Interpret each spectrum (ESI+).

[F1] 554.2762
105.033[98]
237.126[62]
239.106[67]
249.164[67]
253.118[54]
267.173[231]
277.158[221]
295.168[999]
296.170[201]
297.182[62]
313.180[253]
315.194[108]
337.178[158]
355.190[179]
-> The ion is C29H41NNaO8+. Another ion of the same compound would help confirm this. (p = 0.91). Retention 6.5 min.
Annotated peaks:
- 253.118 C15H18NaO2+
- 249.164 C19H21+
- 105.033 C7H5O+

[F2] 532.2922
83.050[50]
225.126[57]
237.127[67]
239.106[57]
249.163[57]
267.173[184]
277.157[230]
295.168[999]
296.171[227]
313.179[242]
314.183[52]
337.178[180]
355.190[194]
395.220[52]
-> Ion C29H42NO8+, likely [M+NH4]+ of C29H38O8; structure open. Class: Prenol lipids. (p = 0.93). Retention 6.5 min.
Annotated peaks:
- 395.220 C25H31O4+
- 355.190 C22H27O4+
- 337.178 C22H25O3+
- 313.179 C20H25O3+
- 295.168 C20H23O2+
- 277.157 C20H21O+
- 267.173 C19H23O+
- 249.163 C19H21+
- 239.106 C16H15O2+
- 237.127 C17H17O+
- 225.126 C16H17O+
- 83.050 C5H7O+

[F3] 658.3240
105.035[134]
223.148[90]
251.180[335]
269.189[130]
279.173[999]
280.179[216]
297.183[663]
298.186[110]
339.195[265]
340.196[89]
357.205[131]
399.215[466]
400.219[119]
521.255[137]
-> Ion C35H48NO11+, likely [M+NH4]+ of C35H44O11; structure open. (p = 0.95). Retention 6.6 min.
Annotated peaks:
- 521.255 C31H37O7+
- 399.215 C24H31O5+
- 357.205 C22H29O4+
- 339.195 C22H27O3+
- 297.183 C20H25O2+
- 279.173 C20H23O+
- 269.189 C19H25O+
- 251.180 C19H23+
- 223.148 C17H19+
- 105.035 C7H5O+

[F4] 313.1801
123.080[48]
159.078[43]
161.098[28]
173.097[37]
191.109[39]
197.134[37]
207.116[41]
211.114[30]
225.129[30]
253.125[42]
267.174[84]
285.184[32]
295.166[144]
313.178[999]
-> The ion is C20H25O3+. (p = 0.97). Retention 6.6 min.
Annotated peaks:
- 313.178 C20H25O3+ precursor
- 295.166 C20H23O2+ loss of H2O
- 285.184 C19H25O2+ loss of CO
- 267.174 C19H23O+ loss of CH2O2
- 225.129 C16H17O+ loss of C4H8O2
- 211.114 C15H15O+
- 207.116 C16H15+
- 197.134 C15H17+
- 173.097 C12H13O+
- 159.078 C11H11O+
- 123.080 C8H11O+

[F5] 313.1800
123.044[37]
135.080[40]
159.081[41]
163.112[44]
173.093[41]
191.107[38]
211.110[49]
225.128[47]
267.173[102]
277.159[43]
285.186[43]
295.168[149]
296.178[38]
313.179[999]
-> The ion is C20H25O3+. (p = 0.99). Retention 6.7 min.
Annotated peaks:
- 313.179 C20H25O3+ precursor
- 295.168 C20H23O2+ loss of H2O
- 285.186 C19H25O2+ loss of CO
- 277.159 C20H21O+ loss of 2 H2O
- 267.173 C19H23O+ loss of CH2O2
- 225.128 C16H17O+ loss of C4H8O2
- 211.110 C15H15O+
- 191.107 C12H15O2+
- 163.112 C11H15O+
- 159.081 C11H11O+
- 135.080 C9H11O+
- 123.044 C7H7O2+

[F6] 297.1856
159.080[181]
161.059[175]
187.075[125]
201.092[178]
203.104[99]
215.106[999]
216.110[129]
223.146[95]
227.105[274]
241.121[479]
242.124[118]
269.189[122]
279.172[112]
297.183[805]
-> The ion is C20H25O2+. (p = 0.99). Retention 6.7 min.
Annotated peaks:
- 297.183 C20H25O2+ precursor
- 279.172 C20H23O+ loss of H2O
- 269.189 C19H25O+ loss of CO
- 241.121 C16H17O2+ loss of C4H8
- 227.105 C15H15O2+ loss of C5H10
- 223.146 C17H19+ loss of C3H6O2
- 215.106 C14H15O2+ loss of C6H10
- 203.104 C13H15O2+ loss of C7H10
- 201.092 C13H13O2+ loss of C7H12
- 187.075 C12H11O2+
- 161.059 C10H9O2+
- 159.080 C11H11O+

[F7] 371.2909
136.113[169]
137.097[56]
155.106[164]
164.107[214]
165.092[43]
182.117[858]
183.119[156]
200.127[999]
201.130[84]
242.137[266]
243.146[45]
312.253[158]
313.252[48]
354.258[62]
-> The ion is C20H39N2O4+. Class: Fatty Acyls. (p = 1.00). Retention 6.7 min.
Annotated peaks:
- 312.253 C18H34NO3+ loss of C2H5NO
- 242.137 C12H20NO4+
- 200.127 C10H18NO3+
- 182.117 C10H16NO2+
- 165.092 C10H13O2+
- 164.107 C10H14NO+
- 155.106 C9H15O2+
- 137.097 C9H13O+
- 136.113 C9H14N+

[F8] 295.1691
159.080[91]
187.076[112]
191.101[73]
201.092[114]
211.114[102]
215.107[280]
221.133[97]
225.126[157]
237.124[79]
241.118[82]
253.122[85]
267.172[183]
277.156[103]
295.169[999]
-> The ion is C20H23O2+. (p = 0.93). Retention 6.8 min.
Annotated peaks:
- 295.169 C20H23O2+ precursor
- 277.156 C20H21O+ loss of H2O
- 267.172 C19H23O+ loss of CO
- 253.122 C17H17O2+ loss of C3H6
- 237.124 C17H17O+ loss of C3H6O
- 225.126 C16H17O+ loss of C4H6O
- 221.133 C17H17+ loss of C3H6O2
- 215.107 C14H15O2+ loss of C6H8
- 201.092 C13H13O2+ loss of C7H10
- 187.076 C12H11O2+
- 159.080 C11H11O+

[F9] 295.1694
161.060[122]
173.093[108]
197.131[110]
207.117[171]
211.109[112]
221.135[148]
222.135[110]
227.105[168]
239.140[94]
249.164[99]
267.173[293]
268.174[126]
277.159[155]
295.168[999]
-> The ion is C20H23O2+. (p = 0.94). Retention 6.9 min.
Annotated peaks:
- 295.168 C20H23O2+ precursor
- 277.159 C20H21O+ loss of H2O
- 267.173 C19H23O+ loss of CO
- 249.164 C19H21+ loss of CH2O2
- 239.140 C17H19O+ loss of C3H4O
- 227.105 C15H15O2+ loss of C5H8
- 211.109 C15H15O+ loss of C5H8O
- 207.117 C16H15+ loss of C4H8O2
- 197.131 C15H17+ loss of C5H6O2
- 161.060 C10H9O2+

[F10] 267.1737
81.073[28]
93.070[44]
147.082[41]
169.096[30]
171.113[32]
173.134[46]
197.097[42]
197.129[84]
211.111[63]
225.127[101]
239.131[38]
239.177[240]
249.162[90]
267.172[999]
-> Best ion formula, uncertain: C19H23O+. (p = 0.82). Retention 6.9 min.
Annotated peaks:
- 267.172 C19H23O+ precursor
- 249.162 C19H21+ loss of H2O
- 239.177 C18H23+ loss of CO
- 225.127 C16H17O+ loss of C3H6
- 211.111 C15H15O+ loss of C4H8
- 197.097 C14H13O+ loss of C5H10
- 173.134 C13H17+ loss of C6H6O
- 147.082 C10H11O+
- 93.070 C7H9+

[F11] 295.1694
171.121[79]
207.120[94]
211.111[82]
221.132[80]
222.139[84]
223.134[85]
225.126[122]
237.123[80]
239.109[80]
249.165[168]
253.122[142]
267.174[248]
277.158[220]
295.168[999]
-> The ion is C20H23O2+. (p = 0.98). Retention 6.9 min.
Annotated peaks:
- 295.168 C20H23O2+ precursor
- 277.158 C20H21O+ loss of H2O
- 267.174 C19H23O+ loss of CO
- 253.122 C17H17O2+ loss of C3H6
- 249.165 C19H21+ loss of CH2O2
- 225.126 C16H17O+ loss of C4H6O
- 221.132 C17H17+ loss of C3H6O2
- 211.111 C15H15O+ loss of C5H8O
Chance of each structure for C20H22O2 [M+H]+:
- Norgestrienone, C#CC1(O)CCC2C3CCC4=CC(=O)CCC4=C3C=CC21C, p=0.13
- none of these, p=0.87

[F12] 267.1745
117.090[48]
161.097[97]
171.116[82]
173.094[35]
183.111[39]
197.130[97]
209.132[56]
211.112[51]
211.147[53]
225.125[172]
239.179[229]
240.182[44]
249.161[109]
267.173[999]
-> Best ion formula, uncertain: C19H23O+. (p = 0.87). Retention 7.0 min.
Annotated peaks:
- 267.173 C19H23O+ precursor
- 249.161 C19H21+ loss of H2O
- 239.179 C18H23+ loss of CO
- 225.125 C16H17O+ loss of C3H6
- 211.147 C16H19+ loss of C3H4O
- 211.112 C15H15O+ loss of C4H8
- 209.132 C16H17+ loss of C3H6O
- 197.130 C15H17+ loss of C4H6O
- 173.094 C12H13O+ loss of C7H10
- 171.116 C13H15+ loss of C6H8O
- 161.097 C11H13O+

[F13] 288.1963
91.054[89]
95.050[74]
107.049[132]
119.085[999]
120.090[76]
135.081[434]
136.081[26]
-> Ion C18H26NO2+, likely [M+NH4]+ of C18H22O2; structure open. (p = 0.98). Retention 7.3 min.
Annotated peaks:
- 135.081 C9H11O+
- 119.085 C9H11+
- 107.049 C7H7O+
- 95.050 C6H7O+
- 91.054 C7H7+
Chance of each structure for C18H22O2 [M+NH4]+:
- Dicumyl peroxide, CC(C)(OOC(C)(C)c1ccccc1)c1ccccc1, p=0.10
- none of these, p=0.90

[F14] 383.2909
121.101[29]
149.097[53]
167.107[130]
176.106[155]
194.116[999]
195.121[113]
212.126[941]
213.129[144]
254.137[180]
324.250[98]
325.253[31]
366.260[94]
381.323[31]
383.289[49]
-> Best ion formula, uncertain: C21H39N2O4+. (p = 0.78). Retention 7.3 min.
Annotated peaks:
- 383.289 C21H39N2O4+ precursor
- 366.260 C21H36NO4+ loss of NH3
- 324.250 C19H34NO3+ loss of C2H5NO
- 254.137 C13H20NO4+
- 212.126 C11H18NO3+
- 194.116 C11H16NO2+
- 176.106 C11H14NO+
- 167.107 C10H15O2+
- 149.097 C10H13O+

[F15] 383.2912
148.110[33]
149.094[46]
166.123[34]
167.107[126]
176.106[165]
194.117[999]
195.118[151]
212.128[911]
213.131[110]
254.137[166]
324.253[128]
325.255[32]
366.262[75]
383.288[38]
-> Best ion formula, uncertain: C21H39N2O4+. (p = 0.78). Retention 7.4 min.
Annotated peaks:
- 383.288 C21H39N2O4+ precursor
- 366.262 C21H36NO4+ loss of NH3
- 324.253 C19H34NO3+ loss of C2H5NO
- 254.137 C13H20NO4+
- 212.128 C11H18NO3+
- 194.117 C11H16NO2+
- 176.106 C11H14NO+
- 167.107 C10H15O2+
- 149.094 C10H13O+

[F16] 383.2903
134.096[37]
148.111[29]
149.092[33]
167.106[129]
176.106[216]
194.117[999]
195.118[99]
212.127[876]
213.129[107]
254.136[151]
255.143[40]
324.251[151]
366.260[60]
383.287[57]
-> Best ion formula, uncertain: C21H39N2O4+. (p = 0.78). Retention 7.4 min.
Annotated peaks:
- 383.287 C21H39N2O4+ precursor
- 366.260 C21H36NO4+ loss of NH3
- 324.251 C19H34NO3+ loss of C2H5NO
- 254.136 C13H20NO4+
- 212.127 C11H18NO3+
- 194.117 C11H16NO2+
- 176.106 C11H14NO+
- 167.106 C10H15O2+

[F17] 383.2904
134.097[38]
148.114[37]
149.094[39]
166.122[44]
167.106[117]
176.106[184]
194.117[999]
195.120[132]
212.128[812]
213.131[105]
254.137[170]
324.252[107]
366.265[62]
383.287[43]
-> Best ion formula, uncertain: C21H39N2O4+. (p = 0.78). Retention 7.4 min.
Annotated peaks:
- 383.287 C21H39N2O4+ precursor
- 366.265 C21H36NO4+ loss of NH3
- 324.252 C19H34NO3+ loss of C2H5NO
- 254.137 C13H20NO4+
- 212.128 C11H18NO3+
- 194.117 C11H16NO2+
- 176.106 C11H14NO+
- 167.106 C10H15O2+
- 166.122 C10H16NO+

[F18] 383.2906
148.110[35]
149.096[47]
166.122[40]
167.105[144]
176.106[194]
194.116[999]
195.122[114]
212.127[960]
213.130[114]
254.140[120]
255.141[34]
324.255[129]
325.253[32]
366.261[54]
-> Best ion formula, uncertain: C21H39N2O4+. (p = 0.78). Retention 7.4 min.
Annotated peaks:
- 366.261 C21H36NO4+ loss of NH3
- 324.255 C19H34NO3+ loss of C2H5NO
- 254.140 C13H20NO4+
- 212.127 C11H18NO3+
- 194.116 C11H16NO2+
- 176.106 C11H14NO+
- 167.105 C10H15O2+
- 166.122 C10H16NO+
- 149.096 C10H13O+

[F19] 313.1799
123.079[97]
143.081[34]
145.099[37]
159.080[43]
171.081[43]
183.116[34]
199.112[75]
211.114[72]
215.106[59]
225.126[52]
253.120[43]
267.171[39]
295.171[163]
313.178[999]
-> The ion is C20H25O3+. (p = 0.98). Retention 7.5 min.
Annotated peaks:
- 313.178 C20H25O3+ precursor
- 295.171 C20H23O2+ loss of H2O
- 267.171 C19H23O+ loss of CH2O2
- 253.120 C17H17O2+ loss of C3H8O
- 225.126 C16H17O+ loss of C4H8O2
- 215.106 C14H15O2+ loss of C6H10O
- 199.112 C14H15O+
- 183.116 C14H15+
- 171.081 C12H11O+
- 159.080 C11H11O+
- 123.079 C8H11O+

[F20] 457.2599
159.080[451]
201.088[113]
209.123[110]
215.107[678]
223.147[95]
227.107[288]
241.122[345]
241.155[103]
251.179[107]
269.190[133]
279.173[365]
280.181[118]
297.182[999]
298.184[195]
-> The ion is C27H37O6+. (p = 0.91). Retention 7.5 min.
Annotated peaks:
- 297.182 C20H25O2+
- 279.173 C20H23O+
- 269.190 C19H25O+
- 251.179 C19H23+
- 241.122 C16H17O2+
- 227.107 C15H15O2+
- 223.147 C17H19+
- 215.107 C14H15O2+
- 201.088 C13H13O2+
- 159.080 C11H11O+

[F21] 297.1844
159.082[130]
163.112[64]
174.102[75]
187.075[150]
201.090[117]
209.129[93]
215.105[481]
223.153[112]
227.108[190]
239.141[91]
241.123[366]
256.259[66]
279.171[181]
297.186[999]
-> The ion is C20H25O2+. (p = 0.91). Retention 7.5 min.
Annotated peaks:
- 297.186 C20H25O2+ precursor
- 279.171 C20H23O+ loss of H2O
- 241.123 C16H17O2+ loss of C4H8
- 239.141 C17H19O+ loss of C3H6O
- 227.108 C15H15O2+ loss of C5H10
- 215.105 C14H15O2+ loss of C6H10
- 209.129 C16H17+ loss of C4H8O2
- 201.090 C13H13O2+ loss of C7H12
- 187.075 C12H11O2+
- 163.112 C11H15O+

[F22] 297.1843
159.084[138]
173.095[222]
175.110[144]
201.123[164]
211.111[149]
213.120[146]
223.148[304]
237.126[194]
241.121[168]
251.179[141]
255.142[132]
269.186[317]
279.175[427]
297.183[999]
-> The ion is C20H25O2+. (p = 0.97). Retention 7.8 min.
Annotated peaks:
- 297.183 C20H25O2+ precursor
- 279.175 C20H23O+ loss of H2O
- 269.186 C19H25O+ loss of CO
- 251.179 C19H23+ loss of CH2O2
- 241.121 C16H17O2+ loss of C4H8
- 237.126 C17H17O+ loss of C3H8O
- 223.148 C17H19+ loss of C3H6O2
- 211.111 C15H15O+ loss of C5H10O
- 175.110 C12H15O+
- 173.095 C12H13O+

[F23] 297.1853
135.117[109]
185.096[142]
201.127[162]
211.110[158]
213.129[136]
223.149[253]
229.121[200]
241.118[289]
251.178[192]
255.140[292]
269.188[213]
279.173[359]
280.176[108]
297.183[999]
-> The ion is C20H25O2+. (p = 1.00). Retention 7.8 min.
Annotated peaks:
- 297.183 C20H25O2+ precursor
- 279.173 C20H23O+ loss of H2O
- 269.188 C19H25O+ loss of CO
- 255.140 C17H19O2+ loss of C3H6
- 251.178 C19H23+ loss of CH2O2
- 229.121 C15H17O2+ loss of C5H8
- 223.149 C17H19+ loss of C3H6O2
- 213.129 C15H17O+ loss of C5H8O
- 211.110 C15H15O+ loss of C5H10O
- 201.127 C14H17O+ loss of C6H8O
- 185.096 C13H13O+
- 135.117 C10H15+

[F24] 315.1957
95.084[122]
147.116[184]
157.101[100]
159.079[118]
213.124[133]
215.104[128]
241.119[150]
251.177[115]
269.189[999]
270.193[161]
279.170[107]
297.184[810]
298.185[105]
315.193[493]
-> The ion is C20H27O3+. (p = 0.99). Retention 7.9 min.
Annotated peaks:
- 315.193 C20H27O3+ precursor
- 297.184 C20H25O2+ loss of H2O
- 279.170 C20H23O+ loss of 2 H2O
- 269.189 C19H25O+ loss of CH2O2
- 251.177 C19H23+ loss of CH2O2 + H2O
- 241.119 C16H17O2+ loss of C4H10O
- 215.104 C14H15O2+
- 159.079 C11H11O+
- 157.101 C12H13+
- 147.116 C11H15+
- 95.084 C7H11+

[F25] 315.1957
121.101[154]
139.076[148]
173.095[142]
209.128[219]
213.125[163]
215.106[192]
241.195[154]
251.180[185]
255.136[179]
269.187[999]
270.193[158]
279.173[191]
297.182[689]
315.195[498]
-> The ion is C20H27O3+. (p = 0.99). Retention 7.9 min.
Annotated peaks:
- 315.195 C20H27O3+ precursor
- 297.182 C20H25O2+ loss of H2O
- 279.173 C20H23O+ loss of 2 H2O
- 269.187 C19H25O+ loss of CH2O2
- 255.136 C17H19O2+ loss of C3H8O
- 251.180 C19H23+ loss of CH2O2 + H2O
- 241.195 C18H25+ loss of C2H2O3
- 215.106 C14H15O2+
- 213.125 C15H17O+
- 173.095 C12H13O+
- 139.076 C8H11O2+
- 121.101 C9H13+

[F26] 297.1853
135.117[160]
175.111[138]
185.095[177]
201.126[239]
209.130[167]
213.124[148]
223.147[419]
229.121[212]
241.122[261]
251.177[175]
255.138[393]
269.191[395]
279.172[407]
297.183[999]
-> The ion is C20H25O2+. (p = 1.00). Retention 7.9 min.
Annotated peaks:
- 297.183 C20H25O2+ precursor
- 279.172 C20H23O+ loss of H2O
- 269.191 C19H25O+ loss of CO
- 255.138 C17H19O2+ loss of C3H6
- 251.177 C19H23+ loss of CH2O2
- 241.122 C16H17O2+ loss of C4H8
- 229.121 C15H17O2+ loss of C5H8
- 223.147 C17H19+ loss of C3H6O2
- 213.124 C15H17O+ loss of C5H8O
- 209.130 C16H17+ loss of C4H8O2
- 201.126 C14H17O+ loss of C6H8O
- 185.095 C13H13O+
- 175.111 C12H15O+
- 135.117 C10H15+

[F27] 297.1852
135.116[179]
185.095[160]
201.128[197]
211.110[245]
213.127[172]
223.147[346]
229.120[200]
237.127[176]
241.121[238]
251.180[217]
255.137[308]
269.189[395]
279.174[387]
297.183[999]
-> The ion is C20H25O2+. (p = 1.00). Retention 7.9 min.
Annotated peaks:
- 297.183 C20H25O2+ precursor
- 279.174 C20H23O+ loss of H2O
- 269.189 C19H25O+ loss of CO
- 255.137 C17H19O2+ loss of C3H6
- 251.180 C19H23+ loss of CH2O2
- 241.121 C16H17O2+ loss of C4H8
- 237.127 C17H17O+ loss of C3H8O
- 229.120 C15H17O2+ loss of C5H8
- 223.147 C17H19+ loss of C3H6O2
- 213.127 C15H17O+ loss of C5H8O
- 211.110 C15H15O+ loss of C5H10O
- 201.128 C14H17O+ loss of C6H8O
- 185.095 C13H13O+
- 135.116 C10H15+

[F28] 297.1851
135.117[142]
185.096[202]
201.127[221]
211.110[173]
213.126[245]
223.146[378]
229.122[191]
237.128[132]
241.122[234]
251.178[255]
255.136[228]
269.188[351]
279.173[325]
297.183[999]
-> The ion is C20H25O2+. (p = 1.00). Retention 7.9 min.
Annotated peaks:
- 297.183 C20H25O2+ precursor
- 279.173 C20H23O+ loss of H2O
- 269.188 C19H25O+ loss of CO
- 255.136 C17H19O2+ loss of C3H6
- 251.178 C19H23+ loss of CH2O2
- 241.122 C16H17O2+ loss of C4H8
- 237.128 C17H17O+ loss of C3H8O
- 229.122 C15H17O2+ loss of C5H8
- 223.146 C17H19+ loss of C3H6O2
- 213.126 C15H17O+ loss of C5H8O
- 211.110 C15H15O+ loss of C5H10O
- 201.127 C14H17O+ loss of C6H8O
- 185.096 C13H13O+
- 135.117 C10H15+

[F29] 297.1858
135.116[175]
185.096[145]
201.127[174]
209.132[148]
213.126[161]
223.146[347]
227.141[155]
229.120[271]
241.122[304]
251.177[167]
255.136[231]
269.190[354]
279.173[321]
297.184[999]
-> The ion is C20H25O2+. (p = 1.00). Retention 7.9 min.
Annotated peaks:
- 297.184 C20H25O2+ precursor
- 279.173 C20H23O+ loss of H2O
- 269.190 C19H25O+ loss of CO
- 255.136 C17H19O2+ loss of C3H6
- 251.177 C19H23+ loss of CH2O2
- 241.122 C16H17O2+ loss of C4H8
- 229.120 C15H17O2+ loss of C5H8
- 227.141 C16H19O+ loss of C4H6O
- 223.146 C17H19+ loss of C3H6O2
- 213.126 C15H17O+ loss of C5H8O
- 209.132 C16H17+ loss of C4H8O2
- 201.127 C14H17O+ loss of C6H8O
- 185.096 C13H13O+
- 135.116 C10H15+

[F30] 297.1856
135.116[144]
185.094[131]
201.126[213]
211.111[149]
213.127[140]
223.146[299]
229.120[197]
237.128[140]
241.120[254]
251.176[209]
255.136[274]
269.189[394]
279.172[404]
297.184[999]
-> The ion is C20H25O2+. (p = 1.00). Retention 8.0 min.
Annotated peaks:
- 297.184 C20H25O2+ precursor
- 279.172 C20H23O+ loss of H2O
- 269.189 C19H25O+ loss of CO
- 255.136 C17H19O2+ loss of C3H6
- 251.176 C19H23+ loss of CH2O2
- 241.120 C16H17O2+ loss of C4H8
- 237.128 C17H17O+ loss of C3H8O
- 229.120 C15H17O2+ loss of C5H8
- 223.146 C17H19+ loss of C3H6O2
- 213.127 C15H17O+ loss of C5H8O
- 211.111 C15H15O+ loss of C5H10O
- 201.126 C14H17O+ loss of C6H8O
- 185.094 C13H13O+
- 135.116 C10H15+

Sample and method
Sample origin: Euphorbia peplus
Mass spectrometer: Maxis II q-TOF
Preparation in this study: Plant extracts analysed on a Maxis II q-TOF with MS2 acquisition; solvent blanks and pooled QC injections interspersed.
Dataset: Various plant parts
Tags: Euphorbia, LC-MS
